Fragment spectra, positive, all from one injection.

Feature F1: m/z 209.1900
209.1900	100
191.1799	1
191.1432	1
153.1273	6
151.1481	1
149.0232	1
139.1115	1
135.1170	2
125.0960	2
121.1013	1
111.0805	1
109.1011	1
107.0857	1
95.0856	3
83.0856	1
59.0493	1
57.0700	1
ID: Main product ions: 153.1273 C10H17O+, 125.0960 C8H13O+, 95.0856 C7H11+. Composition C14H25O+; not identified further. tR 2.1 min. Energy setting: 21.
Structure candidates, most likely first: 0.30 2,4,7,9-Tetramethyl-5-decyne-4,7-diol, CC(C)CC(C)(O)C#CC(C)(O)CC(C)C as [M+H-H2O]+ | 0.06 1,3a,7,7,7a-pentamethyl-3,4,5,6-tetrahydro-1H-inden-2-one, CC1C(=O)CC2(C)CCCC(C)(C)C12C as [M+H]+ | 0.03 2-hexyl-4,4-dimethylcyclohex-2-en-1-one, CCCCCCC1=CC(C)(C)CCC1=O as [M+H]+ | 0.03 3-hexyl-5,5-dimethylcyclohex-2-en-1-one, CCCCCCC1=CC(=O)CC(C)(C)C1 as [M+H]+ | 0.58 something else

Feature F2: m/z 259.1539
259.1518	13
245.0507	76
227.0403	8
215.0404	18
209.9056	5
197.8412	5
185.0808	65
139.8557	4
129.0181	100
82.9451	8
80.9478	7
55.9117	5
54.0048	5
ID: Not annotated. tR 2.1 min. Energy setting: 21.

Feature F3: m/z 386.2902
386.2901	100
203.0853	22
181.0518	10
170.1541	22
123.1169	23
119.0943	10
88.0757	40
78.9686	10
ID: Assigned ions: 170.1541 C10H20NO+, 123.1169 C9H15+, 88.0757 C4H10NO+. Best ion formula, uncertain: C21H40NO5+. tR 1.8 min. Energy setting: 21.
Structure candidates for C21H39NO5 [M+H]+, most likely first: 0.18 COC(=O)CCCCCCCCC(=O)OC1CC(C)(C)N(OC)C(C)(C)C1 | 0.82 something else

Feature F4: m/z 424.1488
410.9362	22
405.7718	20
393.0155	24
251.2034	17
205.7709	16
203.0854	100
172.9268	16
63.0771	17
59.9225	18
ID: No annotation. tR 2.1 min. Energy setting: 21.

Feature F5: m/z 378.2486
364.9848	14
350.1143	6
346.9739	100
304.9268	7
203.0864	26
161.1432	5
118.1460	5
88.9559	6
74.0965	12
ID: Unknown. tR 2.2 min. Energy setting: 21.

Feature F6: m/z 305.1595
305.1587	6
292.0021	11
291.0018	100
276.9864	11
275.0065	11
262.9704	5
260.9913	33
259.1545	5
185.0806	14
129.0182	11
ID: Unknown. tR 2.1 min. Energy setting: 21.

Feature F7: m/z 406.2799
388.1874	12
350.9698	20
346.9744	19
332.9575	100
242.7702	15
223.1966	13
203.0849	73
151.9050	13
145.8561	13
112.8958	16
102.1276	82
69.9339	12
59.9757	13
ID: Unassigned. tR 2.0 min. Energy setting: 21.

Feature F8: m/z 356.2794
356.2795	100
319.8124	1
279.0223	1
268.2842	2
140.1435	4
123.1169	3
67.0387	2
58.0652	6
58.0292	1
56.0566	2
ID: Assigned ions: 140.1435 C9H18N+, 123.1169 C9H15+, 58.0652 C3H8N+. Composition C20H38NO4+; not identified further. tR 2.0 min. Energy setting: 21.
Structure candidates for C20H37NO4 [M+H]+, most likely first: 0.07 CCCCCCCC(C(=O)OC)C(=O)OC1CC(C)(C)NC(C)(C)C1 | 0.07 COC(=O)CCCCCCCCC(=O)OC1CC(C)(C)NC(C)(C)C1 (in silico) | 0.04 CCC(C)(CC(C)(C)C(=O)OC)C(=O)OC1CC(C)(C)NC(C)(C)C1 | 0.82 something else

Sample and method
Species: Homo sapiens; human cytomegalovirus
MS platform: Thermo Orbitrap Exploris 240
Sample metadata: strain: primary human foreskin fibroblasts (HFF); material: cultured primary fibroblast cells; method: positive mode, reversed phase C18; time: 72 hours post infection; treatment: HCMV infection with phosphonoacetic acid; dose: 100 ug/mL
Data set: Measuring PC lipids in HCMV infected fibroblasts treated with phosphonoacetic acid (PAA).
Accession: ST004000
